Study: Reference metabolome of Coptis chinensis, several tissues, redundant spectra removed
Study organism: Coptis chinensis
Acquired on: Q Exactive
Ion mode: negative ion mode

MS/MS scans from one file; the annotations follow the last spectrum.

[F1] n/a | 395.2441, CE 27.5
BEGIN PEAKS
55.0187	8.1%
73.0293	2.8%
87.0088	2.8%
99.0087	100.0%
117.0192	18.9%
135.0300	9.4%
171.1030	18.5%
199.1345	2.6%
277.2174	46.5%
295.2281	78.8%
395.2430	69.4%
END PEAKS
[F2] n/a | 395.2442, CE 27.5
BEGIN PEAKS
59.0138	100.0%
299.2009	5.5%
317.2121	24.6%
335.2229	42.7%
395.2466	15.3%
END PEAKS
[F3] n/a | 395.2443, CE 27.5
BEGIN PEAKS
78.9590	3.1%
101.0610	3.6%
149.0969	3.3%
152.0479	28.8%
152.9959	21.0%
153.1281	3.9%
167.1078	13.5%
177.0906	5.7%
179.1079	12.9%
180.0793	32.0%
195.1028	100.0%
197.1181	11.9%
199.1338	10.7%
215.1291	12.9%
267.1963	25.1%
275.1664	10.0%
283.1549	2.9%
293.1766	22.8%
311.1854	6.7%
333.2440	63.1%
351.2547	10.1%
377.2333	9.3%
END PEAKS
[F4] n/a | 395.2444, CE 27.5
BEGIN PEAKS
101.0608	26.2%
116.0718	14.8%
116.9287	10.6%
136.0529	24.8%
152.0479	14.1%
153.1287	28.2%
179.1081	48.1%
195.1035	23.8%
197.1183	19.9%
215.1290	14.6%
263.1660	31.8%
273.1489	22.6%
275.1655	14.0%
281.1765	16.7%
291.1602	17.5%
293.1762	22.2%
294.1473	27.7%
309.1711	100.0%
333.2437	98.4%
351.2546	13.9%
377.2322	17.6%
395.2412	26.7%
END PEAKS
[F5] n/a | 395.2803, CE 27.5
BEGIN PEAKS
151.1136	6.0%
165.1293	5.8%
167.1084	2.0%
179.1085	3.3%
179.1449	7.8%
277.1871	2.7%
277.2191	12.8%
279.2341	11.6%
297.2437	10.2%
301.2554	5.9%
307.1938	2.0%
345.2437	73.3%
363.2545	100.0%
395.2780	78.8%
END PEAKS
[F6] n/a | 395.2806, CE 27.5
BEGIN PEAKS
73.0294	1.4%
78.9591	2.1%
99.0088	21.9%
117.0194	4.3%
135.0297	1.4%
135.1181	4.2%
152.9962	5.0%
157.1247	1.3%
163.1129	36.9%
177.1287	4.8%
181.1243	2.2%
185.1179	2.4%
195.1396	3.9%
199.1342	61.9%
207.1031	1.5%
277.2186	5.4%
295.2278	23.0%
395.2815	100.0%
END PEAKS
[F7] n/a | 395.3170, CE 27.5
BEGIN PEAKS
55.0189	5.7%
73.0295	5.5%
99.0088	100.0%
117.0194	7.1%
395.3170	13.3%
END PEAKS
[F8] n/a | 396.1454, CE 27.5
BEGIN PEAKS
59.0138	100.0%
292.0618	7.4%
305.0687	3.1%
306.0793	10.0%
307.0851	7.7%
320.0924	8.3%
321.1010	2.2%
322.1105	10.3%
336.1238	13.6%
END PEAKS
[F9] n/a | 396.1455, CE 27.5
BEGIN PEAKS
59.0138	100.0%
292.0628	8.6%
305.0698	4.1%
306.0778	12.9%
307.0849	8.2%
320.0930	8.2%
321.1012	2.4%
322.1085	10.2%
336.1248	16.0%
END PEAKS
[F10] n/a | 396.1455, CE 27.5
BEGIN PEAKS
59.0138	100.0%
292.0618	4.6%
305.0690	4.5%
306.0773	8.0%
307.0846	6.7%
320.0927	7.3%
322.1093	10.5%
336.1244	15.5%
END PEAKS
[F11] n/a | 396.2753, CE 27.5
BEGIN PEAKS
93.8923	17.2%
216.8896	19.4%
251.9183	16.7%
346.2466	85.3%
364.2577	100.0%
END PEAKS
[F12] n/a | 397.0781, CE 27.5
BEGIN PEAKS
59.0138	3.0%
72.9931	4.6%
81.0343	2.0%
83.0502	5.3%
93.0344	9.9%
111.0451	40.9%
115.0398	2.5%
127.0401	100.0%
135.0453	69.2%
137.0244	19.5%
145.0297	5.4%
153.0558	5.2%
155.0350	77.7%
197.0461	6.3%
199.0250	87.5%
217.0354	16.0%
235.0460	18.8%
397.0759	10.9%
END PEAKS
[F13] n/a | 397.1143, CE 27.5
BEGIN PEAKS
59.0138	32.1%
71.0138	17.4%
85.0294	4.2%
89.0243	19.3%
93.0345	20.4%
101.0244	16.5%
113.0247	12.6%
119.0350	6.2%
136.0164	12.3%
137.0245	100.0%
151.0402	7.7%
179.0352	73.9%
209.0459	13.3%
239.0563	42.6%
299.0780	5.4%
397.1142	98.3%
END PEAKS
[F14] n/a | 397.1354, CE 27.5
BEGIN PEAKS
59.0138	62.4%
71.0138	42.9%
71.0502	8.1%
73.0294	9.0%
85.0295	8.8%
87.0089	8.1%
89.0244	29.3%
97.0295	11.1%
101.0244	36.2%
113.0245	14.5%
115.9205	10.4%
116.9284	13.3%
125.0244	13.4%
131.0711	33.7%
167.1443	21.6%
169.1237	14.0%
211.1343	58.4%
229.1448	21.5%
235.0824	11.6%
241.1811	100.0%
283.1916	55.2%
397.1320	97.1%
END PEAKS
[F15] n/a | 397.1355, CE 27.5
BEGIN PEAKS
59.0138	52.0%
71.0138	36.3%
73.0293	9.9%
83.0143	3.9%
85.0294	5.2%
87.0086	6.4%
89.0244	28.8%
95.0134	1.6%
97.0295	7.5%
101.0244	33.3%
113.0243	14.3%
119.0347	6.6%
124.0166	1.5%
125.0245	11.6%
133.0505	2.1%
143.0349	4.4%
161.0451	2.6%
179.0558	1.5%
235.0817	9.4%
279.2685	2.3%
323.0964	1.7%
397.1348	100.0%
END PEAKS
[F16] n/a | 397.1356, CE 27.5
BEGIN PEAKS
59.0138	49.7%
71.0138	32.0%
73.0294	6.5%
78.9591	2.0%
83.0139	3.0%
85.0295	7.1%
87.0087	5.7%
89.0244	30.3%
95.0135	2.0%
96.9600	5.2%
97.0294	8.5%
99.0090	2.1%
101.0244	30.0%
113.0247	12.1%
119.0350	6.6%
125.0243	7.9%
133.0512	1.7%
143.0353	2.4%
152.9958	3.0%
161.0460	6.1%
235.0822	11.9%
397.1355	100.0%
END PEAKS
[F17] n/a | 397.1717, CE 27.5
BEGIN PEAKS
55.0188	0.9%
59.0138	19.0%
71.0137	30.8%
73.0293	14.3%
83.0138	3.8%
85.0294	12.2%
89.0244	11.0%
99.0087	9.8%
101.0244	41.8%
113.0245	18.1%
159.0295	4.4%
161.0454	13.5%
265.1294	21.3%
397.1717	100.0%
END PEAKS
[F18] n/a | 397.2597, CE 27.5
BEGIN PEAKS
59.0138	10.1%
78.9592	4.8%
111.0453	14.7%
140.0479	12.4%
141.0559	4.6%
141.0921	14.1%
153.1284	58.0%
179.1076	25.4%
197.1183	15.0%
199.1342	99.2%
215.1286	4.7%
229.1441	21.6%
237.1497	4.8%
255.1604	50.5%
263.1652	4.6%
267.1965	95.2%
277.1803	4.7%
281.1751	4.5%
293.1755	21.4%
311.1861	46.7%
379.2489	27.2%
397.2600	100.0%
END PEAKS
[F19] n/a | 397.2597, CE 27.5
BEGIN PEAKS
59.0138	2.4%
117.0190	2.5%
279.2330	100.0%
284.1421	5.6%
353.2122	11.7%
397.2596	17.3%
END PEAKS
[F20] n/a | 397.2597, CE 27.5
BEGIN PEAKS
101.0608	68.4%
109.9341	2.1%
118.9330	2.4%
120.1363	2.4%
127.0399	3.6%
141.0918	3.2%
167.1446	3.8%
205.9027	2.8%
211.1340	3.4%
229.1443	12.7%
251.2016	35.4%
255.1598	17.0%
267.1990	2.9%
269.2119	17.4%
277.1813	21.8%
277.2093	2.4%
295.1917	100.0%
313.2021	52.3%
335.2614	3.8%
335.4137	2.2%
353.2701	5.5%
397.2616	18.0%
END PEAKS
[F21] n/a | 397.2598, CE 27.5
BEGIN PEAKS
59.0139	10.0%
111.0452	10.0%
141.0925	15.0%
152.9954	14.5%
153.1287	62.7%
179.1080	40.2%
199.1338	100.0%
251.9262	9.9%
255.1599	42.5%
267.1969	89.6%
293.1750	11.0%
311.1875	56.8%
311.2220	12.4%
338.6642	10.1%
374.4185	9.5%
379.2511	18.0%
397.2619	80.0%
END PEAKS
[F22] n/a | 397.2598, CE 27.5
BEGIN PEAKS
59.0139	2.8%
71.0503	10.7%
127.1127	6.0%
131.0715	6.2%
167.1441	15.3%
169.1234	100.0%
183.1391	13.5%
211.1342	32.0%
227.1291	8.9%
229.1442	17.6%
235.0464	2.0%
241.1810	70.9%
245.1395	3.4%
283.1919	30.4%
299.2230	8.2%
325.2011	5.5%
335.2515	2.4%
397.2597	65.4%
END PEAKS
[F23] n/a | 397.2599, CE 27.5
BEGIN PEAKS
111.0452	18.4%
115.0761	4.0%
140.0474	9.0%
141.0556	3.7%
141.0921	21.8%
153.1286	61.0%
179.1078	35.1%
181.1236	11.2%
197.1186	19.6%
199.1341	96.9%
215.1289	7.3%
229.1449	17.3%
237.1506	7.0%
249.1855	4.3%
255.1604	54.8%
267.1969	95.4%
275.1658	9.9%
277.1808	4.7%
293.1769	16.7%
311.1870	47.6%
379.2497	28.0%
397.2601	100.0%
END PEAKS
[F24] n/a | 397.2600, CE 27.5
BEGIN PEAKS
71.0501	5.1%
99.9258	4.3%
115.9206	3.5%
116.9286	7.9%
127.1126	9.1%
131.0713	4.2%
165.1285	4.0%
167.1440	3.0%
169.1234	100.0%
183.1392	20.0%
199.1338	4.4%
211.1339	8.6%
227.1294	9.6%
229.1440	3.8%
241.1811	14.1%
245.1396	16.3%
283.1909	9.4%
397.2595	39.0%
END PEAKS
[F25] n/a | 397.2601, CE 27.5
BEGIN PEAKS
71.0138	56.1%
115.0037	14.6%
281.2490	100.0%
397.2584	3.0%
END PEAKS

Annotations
F1 (395.2441): Composition C22H35O6-; not identified further. Likely class: Fatty Acyls. (p = 1.00).
Peak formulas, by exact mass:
55.0187 = C3H3O-
99.0087 = C4H3O3-
117.0192 = C4H5O4-
135.0300 = C4H7O5-
171.1030 = C9H15O3-
277.2174 = C18H29O2-
295.2281 = C18H31O3-
395.2430 = precursor
F2 (395.2442): Composition C22H35O6-; not identified further. (p = 1.00).
Peak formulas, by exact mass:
59.0138 = C2H3O2-
299.2009 = C20H27O2- (loss of C2H8O4)
317.2121 = C20H29O3- (loss of C2H6O3)
335.2229 = C20H31O4- (loss of C2H4O2)
395.2466 = precursor
F3 (395.2443): Likely formula C22H36O6 ([M-H]-, ion C22H35O6-).
Peak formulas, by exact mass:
152.0479 = C8H8O3-•
167.1078 = C10H15O2-
179.1079 = C11H15O2-
180.0793 = C10H12O3-•
195.1028 = C11H15O3-
197.1181 = C11H17O3-
199.1338 = C11H19O3-
215.1291 = C11H19O4-
267.1963 = C16H27O3-
275.1664 = C17H23O3-
293.1766 = C17H25O4-
311.1854 = C17H27O5- (loss of C5H8O)
333.2440 = C21H33O3- (loss of CH2O3)
351.2547 = C21H35O4- (loss of CO2)
377.2333 = C22H33O5- (loss of H2O)
F4 (395.2444): Likely formula C22H36O6 ([M-H]-, ion C22H35O6-). (p = 0.98).
Peak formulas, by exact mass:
101.0608 = C5H9O2-
136.0529 = C8H8O2-•
152.0479 = C8H8O3-•
153.1287 = C10H17O-
179.1081 = C11H15O2-
195.1035 = C11H15O3-
197.1183 = C11H17O3-
215.1290 = C11H19O4-
263.1660 = C16H23O3-
275.1655 = C17H23O3-
281.1765 = C16H25O4-
291.1602 = C17H23O4-
293.1762 = C17H25O4-
294.1473 = C16H22O5-•
309.1711 = C17H25O5- (loss of C5H10O)
333.2437 = C21H33O3- (loss of CH2O3)
351.2546 = C21H35O4- (loss of CO2)
377.2322 = C22H33O5- (loss of H2O)
395.2412 = precursor
F5 (395.2803): No annotation.
F6 (395.2806): Tentative composition C23H39O5-.
Peak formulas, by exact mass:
99.0088 = C4H3O3-
117.0194 = C4H5O4-
135.1181 = C10H15-
163.1129 = C11H15O-
177.1287 = C12H17O-
195.1396 = C12H19O2-
199.1342 = C11H19O3-
277.2186 = C18H29O2-
295.2278 = C18H31O3-
395.2815 = precursor
F7 (395.3170): Composition C24H43O4-; not identified further. (p = 0.98).
Peak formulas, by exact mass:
55.0189 = C3H3O-
73.0295 = C3H5O2-
99.0088 = C4H3O3-
117.0194 = C4H5O4-
395.3170 = precursor
F8 (396.1454): Composition C22H22NO6-; not identified further. (p = 0.99).
Peak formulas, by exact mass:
59.0138 = C2H3O2-
292.0618 = C17H10NO4-
320.0924 = C19H14NO4- (loss of C3H8O2)
336.1238 = C20H18NO4- (loss of C2H4O2)
F9 (396.1455): Composition C22H22NO6-; not identified further.
Peak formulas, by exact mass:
59.0138 = C2H3O2-
292.0628 = C17H10NO4-
306.0778 = C18H12NO4- (loss of C4H10O2)
320.0930 = C19H14NO4- (loss of C3H8O2)
322.1085 = C19H16NO4- (loss of C3H6O2)
336.1248 = C20H18NO4- (loss of C2H4O2)
F10 (396.1455): Composition C22H22NO6-; not identified further. (p = 0.99).
Peak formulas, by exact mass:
59.0138 = C2H3O2-
292.0618 = C17H10NO4-
306.0773 = C18H12NO4- (loss of C4H10O2)
320.0927 = C19H14NO4- (loss of C3H8O2)
322.1093 = C19H16NO4- (loss of C3H6O2)
336.1244 = C20H18NO4- (loss of C2H4O2)
F11 (396.2753): Unknown.
F12 (397.0781): Likely formula C17H18O11 ([M-H]-, ion C17H17O11-).
Peak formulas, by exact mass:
72.9931 = C2HO3-
83.0502 = C5H7O-
93.0344 = C6H5O-
111.0451 = C6H7O2-
127.0401 = C6H7O3-
135.0453 = C8H7O2-
137.0244 = C7H5O3-
145.0297 = C9H5O2-
153.0558 = C8H9O3-
155.0350 = C7H7O4-
197.0461 = C9H9O5-
199.0250 = C8H7O6-
217.0354 = C8H9O7-
235.0460 = C8H11O8-
397.0759 = precursor
F13 (397.1143): Likely formula C18H22O10 ([M-H]-, ion C18H21O10-).
Peak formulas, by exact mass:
59.0138 = C2H3O2-
71.0138 = C3H3O2-
85.0294 = C4H5O2-
89.0243 = C3H5O3-
93.0345 = C6H5O-
101.0244 = C4H5O3-
113.0247 = C5H5O3-
119.0350 = C4H7O4-
136.0164 = C7H4O3-•
137.0245 = C7H5O3-
151.0402 = C8H7O3-
179.0352 = C9H7O4-
209.0459 = C10H9O5-
239.0563 = C11H11O6-
299.0780 = C13H15O8- (loss of C5H6O2)
397.1142 = precursor
Possible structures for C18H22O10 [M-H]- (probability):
O=C(OCC1OC(OCC2CCOC2=O)C(O)C(O)C1O)c1ccc(O)cc1 (in silico), p=19%
O=C1CC(OC2OC(COC(=O)c3ccc(O)cc3)C(O)C(O)C2O)CCO1 (in silico), p=3%
other, p=78%
F14 (397.1354): Unknown.
F15 (397.1355): Composition C15H25O12-; not identified further. (p = 1.00).
Peak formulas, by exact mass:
59.0138 = C2H3O2-
71.0138 = C3H3O2-
73.0293 = C3H5O2-
83.0143 = C4H3O2-
85.0294 = C4H5O2-
87.0086 = C3H3O3-
89.0244 = C3H5O3-
97.0295 = C5H5O2-
101.0244 = C4H5O3-
113.0243 = C5H5O3-
119.0347 = C4H7O4-
125.0245 = C6H5O3-
133.0505 = C5H9O4-
143.0349 = C6H7O4-
161.0451 = C6H9O5-
235.0817 = C9H15O7-
397.1348 = precursor
F16 (397.1356): Composition C15H25O12-; not identified further. (p = 1.00).
Peak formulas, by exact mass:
59.0138 = C2H3O2-
71.0138 = C3H3O2-
73.0294 = C3H5O2-
83.0139 = C4H3O2-
85.0295 = C4H5O2-
87.0087 = C3H3O3-
89.0244 = C3H5O3-
95.0135 = C5H3O2-
97.0294 = C5H5O2-
99.0090 = C4H3O3-
101.0244 = C4H5O3-
113.0247 = C5H5O3-
119.0350 = C4H7O4-
125.0243 = C6H5O3-
143.0353 = C6H7O4-
161.0460 = C6H9O5-
235.0822 = C9H15O7-
397.1355 = precursor
F17 (397.1717): Composition C16H29O11-; not identified further. (p = 1.00).
Peak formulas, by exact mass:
59.0138 = C2H3O2-
71.0137 = C3H3O2-
73.0293 = C3H5O2-
83.0138 = C4H3O2-
85.0294 = C4H5O2-
89.0244 = C3H5O3-
99.0087 = C4H3O3-
101.0244 = C4H5O3-
113.0245 = C5H5O3-
159.0295 = C6H7O5-
161.0454 = C6H9O5-
265.1294 = C11H21O7-
397.1717 = precursor
F18 (397.2597): Likely formula C22H38O6 ([M-H]-, ion C22H37O6-).
Peak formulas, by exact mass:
59.0138 = C2H3O2-
111.0453 = C6H7O2-
140.0479 = C7H8O3-•
141.0559 = C7H9O3-
141.0921 = C8H13O2-
153.1284 = C10H17O-
179.1076 = C11H15O2-
197.1183 = C11H17O3-
199.1342 = C11H19O3-
215.1286 = C11H19O4-
229.1441 = C12H21O4-
237.1497 = C14H21O3-
255.1604 = C14H23O4-
263.1652 = C16H23O3-
267.1965 = C16H27O3-
277.1803 = C17H25O3-
281.1751 = C16H25O4-
293.1755 = C17H25O4-
311.1861 = C17H27O5- (loss of C5H10O)
379.2489 = C22H35O5- (loss of H2O)
397.2600 = precursor
F19 (397.2597): Composition C22H37O6-; not identified further. (p = 0.91).
Peak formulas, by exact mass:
279.2330 = C18H31O2-
397.2596 = precursor
Possible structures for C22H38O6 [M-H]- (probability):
CCC(C)(CCC(C(=O)OC)C1(C)CCCC(C)(C)C1CC(=O)O)OC(C)=O, p=20%
CC1CC(CCCCC2CCC(C3OC4C(O)OC(CO)C(O)C4O3)CC2)C1, p=5%
12-(3-carboxypropanoyloxy)octadec-9-enoic acid, CCCCCCC(CC=CCCCCCCCC(=O)O)OC(=O)CCC(=O)O, p=4%
other, p=71%
F20 (397.2597): Composition C22H37O6-; not identified further.
Peak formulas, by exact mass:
101.0608 = C5H9O2-
229.1443 = C12H21O4-
251.2016 = C16H27O2-
255.1598 = C14H23O4-
269.2119 = C16H29O3-
277.1813 = C17H25O3-
295.1917 = C17H27O4-
313.2021 = C17H29O5- (loss of C5H8O)
353.2701 = C21H37O4- (loss of CO2)
397.2616 = precursor
F21 (397.2598): Likely formula C22H38O6 ([M-H]-, ion C22H37O6-).
Peak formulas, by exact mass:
59.0139 = C2H3O2-
111.0452 = C6H7O2-
141.0925 = C8H13O2-
153.1287 = C10H17O-
179.1080 = C11H15O2-
199.1338 = C11H19O3-
255.1599 = C14H23O4-
267.1969 = C16H27O3-
293.1750 = C17H25O4-
311.1875 = C17H27O5- (loss of C5H10O)
311.2220 = C18H31O4- (loss of C4H6O2)
397.2619 = precursor
F22 (397.2598): Likely formula C22H38O6 ([M-H]-, ion C22H37O6-).
Peak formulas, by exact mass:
71.0503 = C4H7O-
127.1127 = C8H15O-
131.0715 = C6H11O3-
167.1441 = C11H19O-
169.1234 = C10H17O2-
183.1391 = C11H19O2-
211.1342 = C12H19O3-
227.1291 = C12H19O4-
229.1442 = C12H21O4-
241.1810 = C14H25O3-
283.1919 = C16H27O4-
299.2230 = C17H31O4- (loss of C5H6O2)
325.2011 = C18H29O5- (loss of C4H8O)
397.2597 = precursor
F23 (397.2599): Likely formula C22H38O6 ([M-H]-, ion C22H37O6-). (p = 0.96).
Peak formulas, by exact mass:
111.0452 = C6H7O2-
115.0761 = C6H11O2-
141.0921 = C8H13O2-
153.1286 = C10H17O-
179.1078 = C11H15O2-
181.1236 = C11H17O2-
197.1186 = C11H17O3-
199.1341 = C11H19O3-
215.1289 = C11H19O4-
229.1449 = C12H21O4-
237.1506 = C14H21O3-
249.1855 = C16H25O2-
255.1604 = C14H23O4-
267.1969 = C16H27O3-
277.1808 = C17H25O3-
293.1769 = C17H25O4-
311.1870 = C17H27O5- (loss of C5H10O)
379.2497 = C22H35O5- (loss of H2O)
397.2601 = precursor
F24 (397.2600): Likely formula C22H38O6 ([M-H]-, ion C22H37O6-). (p = 0.94).
Peak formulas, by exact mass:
71.0501 = C4H7O-
127.1126 = C8H15O-
131.0713 = C6H11O3-
165.1285 = C11H17O-
169.1234 = C10H17O2-
183.1392 = C11H19O2-
199.1338 = C11H19O3-
211.1339 = C12H19O3-
227.1294 = C12H19O4-
241.1811 = C14H25O3-
245.1396 = C12H21O5-
283.1909 = C16H27O4-
397.2595 = precursor
F25 (397.2601): Likely formula C22H38O6 ([M-H]-, ion C22H37O6-). Likely class: Fatty Acyls.
Peak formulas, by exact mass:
71.0138 = C3H3O2-
115.0037 = C4H3O4-
281.2490 = C18H33O2-
397.2584 = precursor
